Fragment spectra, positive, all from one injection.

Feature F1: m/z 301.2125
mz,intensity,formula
83.0601,6,C4H7N2+
84.0442,22,C4H6NO+
85.0997,3,
95.0847,4,C7H11+
129.0658,8,C5H9N2O2+
130.0499,100,C5H8NO3+ (*C(CCC(N)=O)C(=O)O)
130.9996,4,
131.0529,4,
147.0754,17,
149.0087,3,
155.1434,3,C10H19O+ (*C(=O)CCCCCCCCC)
167.0214,3,
172.1685,10,
Interpretation: Gln-C10:0, C15H28N2O4, [M+H]+, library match (level 2). SMILES CCCCCCCCCC(=O)NC(CCC(N)=O)C(=O)O. RT = 288 s

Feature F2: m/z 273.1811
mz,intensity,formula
83.0608,6,C4H7N2+
84.0453,34,C4H6NO+
102.0911,5,
129.0667,8,C5H9N2O2+
130.0496,100,C5H8NO3+ (*C(CCC(N)=O)C(=O)O)
131.0528,5,
144.1392,15,C8H18NO+ (*NC(=O)CCCCCCC)
147.0741,12,
Interpretation: Level 2: C13H24N2O4 | [M+H]+ | C(CCCCCC)C(=O)NC(CCC(N)=O)C(=O)O. RT = 238 s

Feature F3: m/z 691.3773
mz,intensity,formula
86.0968,69,C5H12N+
120.0808,48,C8H10N+
157.1333,61,C8H17N2O+
172.0715,40,C6H10N3O3+
185.1280,100,C9H17N2O2+
186.1310,21,
200.1391,15,C9H18N3O2+
205.0974,12,C11H13N2O2+
223.1072,35,C11H15N2O3+
228.1354,37,
274.1203,17,
280.1309,13,C14H14N7+
285.1546,35,
287.1739,18,
291.1449,19,
298.2138,44,
299.1705,21,
307.0624,33,
319.1404,70,
356.1918,25,
387.1997,51,
389.2184,13,
394.1738,43,
412.2599,23,C24H34N3O3+
415.1985,12,C21H27N4O5+
458.2392,17,
469.2730,20,C16H37N8O8+
475.2649,13,
489.2445,12,C23H33N6O6+
490.2303,11,C23H32N5O7+
503.2683,25,
507.2540,24,
571.3185,14,C24H43N8O8+
616.3454,23,C30H46N7O7+ (loss of C2H5NO2)
674.3602,17,
691.3791,92,C32H51N8O9+ precursor
Interpretation: Ion C32H51N8O9+, likely [M+H]+ of C32H50N8O9; structure open. Confidence 0.99. RT = 206 s

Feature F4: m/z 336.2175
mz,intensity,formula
119.0494,15,C8H7O+
123.0440,15,C7H7O2+
131.0005,4,
136.0755,100,C8H10NO+ tyrosine immonium
137.0777,5,
147.0445,14,C9H7O2+
149.0119,4,
165.0545,53,C9H9O3+ (*C(Cc1ccc(O)cc1)C(=O)O)
167.0219,3,
169.0130,6,
182.0818,23,C9H12NO3+ (*NC(Cc1ccc(O)cc1)C(=O)O)
239.0421,3,
Interpretation: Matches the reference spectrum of C10:0 N-Acyl Tyrosine. Formula C19H29NO4, ion [M+H]+, structure CCCCCCCCCC(=O)NC(Cc1ccc(O)cc1)C(=O)O. RT = 334 s

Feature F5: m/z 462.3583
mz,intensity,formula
102.0920,17,C5H12NO+
163.1123,5,C11H15O+
184.1719,8,
219.1746,39,C15H23O+
220.1808,6,
223.0456,5,
249.1463,6,
266.1743,32,C15H24NO3+
267.1811,8,
306.2067,5,C18H28NO3+
322.2373,10,C19H32NO3+
362.2694,81,C22H36NO3+
363.2726,26,
364.2723,6,
462.3561,100,C28H48NO4+ precursor
Interpretation: Ion C28H48NO4+, likely [M+H]+ of C28H47NO4; structure open. Confidence 0.94. RT = 322 s.
Structure candidates for C28H47NO4 [M+H]+, most likely first: CC(C)(C)c1cc(CCC(=O)OCCN2C(C)(C)CC(O)CC2(C)C)cc(C(C)(C)C)c1O (in silico), p=0.21; CC(C)(C)c1cc(CCC(=O)OC2CC(C)(C)N(CCO)C(C)(C)C2)cc(C(C)(C)C)c1O, p=0.04; CCCCc1cc(CCC(=O)OCCN2C(C)(C)CC(O)CC2(C)C)cc(CCCC)c1O, p=0.04; something else, p=0.71

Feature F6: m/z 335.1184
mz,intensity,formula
81.0715,4,
84.0812,5,C5H10N+
95.0848,6,C7H11+
99.0447,4,C5H7O2+
102.0916,7,C5H12NO+
105.0572,54,C7H7N+•
106.0635,13,
115.0410,5,
122.0690,8,
123.1165,13,C9H15+
124.0870,43,C6H10N3+
131.0018,7,
132.0826,11,
137.0470,7,
143.0951,10,
145.0491,14,
148.0757,51,C9H10NO+
149.0110,7,
150.0903,14,C7H10N4+•
151.0098,7,
159.0645,7,
164.0707,100,C9H10NO2+
165.0733,14,
169.0146,5,
186.0336,11,
202.1076,27,
204.0426,53,
205.0486,8,
212.0377,19,C9H10NO3S+
216.1232,18,
217.1270,7,
301.0327,6,
318.0398,49,
319.0402,8,
333.0599,34,
335.1176,9,C15H19N4O3S+ precursor
Interpretation: Ion C15H19N4O3S+, likely [M+H]+ of C15H18N4O3S; structure open. Class: Benzene and substituted derivatives. Confidence 0.95. RT = 210 s

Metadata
Source given for the study: food metagenome
Acquired on: maXis
Study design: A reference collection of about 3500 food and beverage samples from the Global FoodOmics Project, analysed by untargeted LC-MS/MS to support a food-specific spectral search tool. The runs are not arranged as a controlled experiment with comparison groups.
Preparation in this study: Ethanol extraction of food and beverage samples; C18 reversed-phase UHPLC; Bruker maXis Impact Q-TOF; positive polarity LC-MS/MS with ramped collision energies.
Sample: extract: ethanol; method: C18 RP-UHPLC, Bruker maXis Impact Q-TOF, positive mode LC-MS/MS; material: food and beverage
Dataset: Global Foodomics dataset 3500
